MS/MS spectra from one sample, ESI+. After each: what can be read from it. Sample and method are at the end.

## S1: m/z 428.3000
60.0814 19 C3H10N+
67.0548 29 C5H7+
75.0269 32
79.0551 9 C6H7+
81.0704 23 C6H9+
85.0289 27 C4H5O2+
85.0654 10 C5H9O+
93.0702 17 C7H9+
95.0498 11 C6H7O+
95.0860 23 C7H11+
97.1016 10 C7H13+
109.1012 9 C8H13+
119.0855 10 C9H11+
121.1013 12 C9H13+
133.1015 19 C10H13+
135.1163 14 C10H15+
147.1168 17 C11H15+
148.0607 13 C5H10NO4+
159.1171 11 C12H15+
189.1638 14 C14H21+
337.2546 9
428.3001 100 C23H42NO6+ precursor
ID: acylcarnitine; CAR 16:2;O2; C23H41NO6; [M+H]+. Eluted at 4.7 min.

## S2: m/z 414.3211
55.0549 2
60.0815 15 C3H10N+
67.0549 3
69.0706 6 C5H9+
81.0705 6 C6H9+
83.0861 6 C6H11+
85.0289 100 C4H5O2+
95.0861 5 C7H11+
97.1016 3
109.1014 4
111.1167 3
118.0863 6 C5H12NO2+
121.1014 3
144.1018 3
161.1319 3
414.3215 72 C23H44NO5+ precursor
ID: Fragments are those of a acylcarnitine. Mass fits CAR 16:1;O, C23H43NO5, as [M+H]+. Eluted at 4.8 min.

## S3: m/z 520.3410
81.0705 7 C6H9+
93.0700 7 C7H9+
120.0810 70 C8H10N+
121.1016 7 C9H13+
133.1018 7 C10H13+
159.1171 13 C12H15+
161.1321 7 C12H17+
166.0863 100 C9H12NO2+
199.1477 7 C15H19+
211.1479 8 C16H19+
213.1625 8
225.1626 7
241.1582 6 C17H21O+
280.9994 7
319.2408 15
337.2530 33 C24H33O+
355.2607 7
356.0298 6
406.3581 6
445.7906 6
502.3311 7 C33H44NO3+ loss of H2O
520.3427 6 C33H46NO4+ precursor
ID: Composition C33H46NO4+; not identified further. (p = 0.99). Eluted at 4.9 min.

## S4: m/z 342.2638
60.0816 7 C3H10N+
73.0290 3
83.0860 3
85.0290 100 C4H5O2+
86.0323 3
97.1016 3
144.1019 3
157.0496 8 C7H9O4+
181.1591 5 C12H21O+
283.1900 13 C16H27O4+ loss of C3H9N
342.2635 37 C19H36NO4+ precursor
ID: Lipid: CAR 12:1 (C19H35NO4, [M+H]+). Eluted at 5.0 min.

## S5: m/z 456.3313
60.0816 24 C3H10N+
67.0549 6 C5H7+
69.0706 5 C5H9+
81.0704 11 C6H9+
83.0861 6 C6H11+
85.0289 88 C4H5O2+
93.0703 6 C7H9+
95.0859 8 C7H11+
107.0857 6 C8H11+
109.1012 4 C8H13+
119.0858 4 C9H11+
121.1012 20 C9H13+
133.1013 5 C10H13+
135.1168 17 C10H15+
144.1021 6 C7H14NO2+
147.1167 5 C11H15+
149.1326 5 C11H17+
161.1321 5 C12H17+
277.2159 17 C18H29O2+
361.2366 4 C22H33O4+ loss of C3H13NO2
379.2491 7 C22H35O5+ loss of C3H11NO
456.3316 100 C25H46NO6+ precursor
ID: acylcarnitine; CAR 18:2;O2; C25H45NO6; [M+H]+. Eluted at 5.2 min.

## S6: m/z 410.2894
60.0816 16 C3H10N+
67.0548 28 C5H7+
71.0863 5 C5H11+
81.0705 12 C6H9+
85.0289 16 C4H5O2+
91.0545 7 C7H7+
95.0861 14 C7H11+
99.0811 6 C6H11O+
105.0703 10 C8H9+
107.0859 13 C8H11+
109.1017 26 C8H13+
119.0856 22 C9H11+
121.1007 11 C9H13+
123.1170 9 C9H15+
133.1015 16 C10H13+
144.1018 6 C7H14NO2+
163.1483 8 C12H19+
189.1639 29 C14H21+
258.8742 5
410.2924 100 C23H40NO5+ precursor
ID: Fragments are those of a acylcarnitine. Mass fits CAR 16:3;O, C23H39NO5, as [M+H]+. Eluted at 5.2 min.

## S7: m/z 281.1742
69.0705 6 C5H9+
95.0861 5 C7H11+
109.1014 3
121.1008 3
123.0442 100 C7H7O2+
124.0472 2
133.1015 2
137.0600 4 C8H9O2+
149.0599 22 C9H9O2+
163.0753 24 C10H11O2+
189.0898 2
221.1534 7 C14H21O2+ loss of C2H4O2
231.1383 3
249.1484 58 C15H21O3+ loss of CH4O
249.1866 3
250.1512 3
281.1738 3 C16H25O4+ precursor
ID: Likely formula C16H24O4 ([M+H]+, ion C16H25O4+). (p = 0.99). Eluted at 5.2 min.

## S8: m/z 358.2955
60.0817 10 C3H10N+
71.0862 3
77.0297 4
84.0215 3
85.0290 100 C4H5O2+
95.0855 5 C7H11+
135.1170 4 C10H15+
299.2224 12 C17H31O4+ loss of C3H9N
350.9998 4
358.2946 52 C20H40NO4+ precursor
ID: Fragments are those of a acylcarnitine. Mass fits CAR 13:0, C20H39NO4, as [M+H]+. Eluted at 5.6 min.

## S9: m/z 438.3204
60.0815 23 C3H10N+
67.0549 15 C5H7+
69.0706 10 C5H9+
71.0498 14 C4H7O+
81.0705 25 C6H9+
85.0291 22 C4H5O2+
91.0547 12 C7H7+
93.0705 11 C7H9+
95.0860 29 C7H11+
105.0704 8 C8H9+
107.0857 10 C8H11+
109.1015 16 C8H13+
119.0857 15 C9H11+
121.1013 14 C9H13+
123.1169 8 C9H15+
133.1014 18 C10H13+
135.1169 12 C10H15+
144.1022 7 C7H14NO2+
147.1169 12 C11H15+
161.1322 9 C12H17+
217.1948 13 C16H25+
438.3206 100 C25H44NO5+ precursor
ID: [M+H]+ of CAR 18:3;O, C25H43NO5 (rule-based lipid annotation). Eluted at 5.7 min.

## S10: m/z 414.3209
55.0549 5 C4H7+
57.0706 3 C4H9+
60.0816 16 C3H10N+
67.0549 12 C5H7+
69.0706 15 C5H9+
81.0705 30 C6H9+
83.0862 13 C6H11+
85.0290 15 C4H5O2+
95.0859 55 C7H11+
97.1016 24 C7H13+
109.1015 28 C8H13+
111.1171 20 C8H15+
123.1170 19 C9H15+
137.1325 15 C10H17+
144.1021 6 C7H14NO2+
145.0496 5 C6H9O4+
151.1475 3 C11H19+
193.1952 15 C14H25+
211.2056 21 C14H27O+
212.2091 3
355.2464 4
414.3214 100 C23H44NO5+ precursor
ID: Composition C23H44NO5+; not identified further. (p = 1.00). Eluted at 5.7 min.

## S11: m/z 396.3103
60.0816 16 C3H10N+
69.0706 8 C5H9+
81.0707 5 C6H9+
83.0863 3
85.0290 100 C4H5O2+
86.0324 2
95.0861 5 C7H11+
121.1016 2
144.1024 2
217.1938 2
310.9013 2
396.3105 44 C23H42NO4+ precursor
ID: Composition C23H42NO4+; not identified further. (p = 1.00). Eluted at 5.8 min.

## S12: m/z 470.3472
60.0815 27 C3H10N+
67.0550 6 C5H7+
69.0704 4 C5H9+
81.0705 9 C6H9+
83.0860 5 C6H11+
85.0289 99 C4H5O2+
93.0702 7 C7H9+
95.0860 10 C7H11+
107.0857 8 C8H11+
109.1017 6 C8H13+
121.1014 24 C9H13+
133.1010 5 C10H13+
135.1168 16 C10H15+
144.1017 7 C7H14NO2+
149.1322 5 C11H17+
159.1166 4 C12H15+
161.1322 5 C12H17+
241.1945 4 C18H25+
277.2159 25 C18H29O2+
361.2374 6
379.2481 13
470.3467 100 C26H48NO6+ precursor
ID: Fragments are those of a acylcarnitine. Mass fits CAR 19:2;O2, C26H47NO6, as [M+H]+. Only the carbons, unsaturation and extra oxygens of the chain are known. Eluted at 5.8 min.

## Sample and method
Source: Rattus norvegicus
MS platform: Q Exactive
Treatment: control diet
Method: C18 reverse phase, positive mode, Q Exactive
Strain: Sprague Dawley
Extract: methanol-water methanol-water (1:1)
Material: feces
Latitude and longitude as deposited: 42.06 N, 87.67 W
Time: time point 1
Dataset: ONR Primary - Stool and Plasma
MassIVE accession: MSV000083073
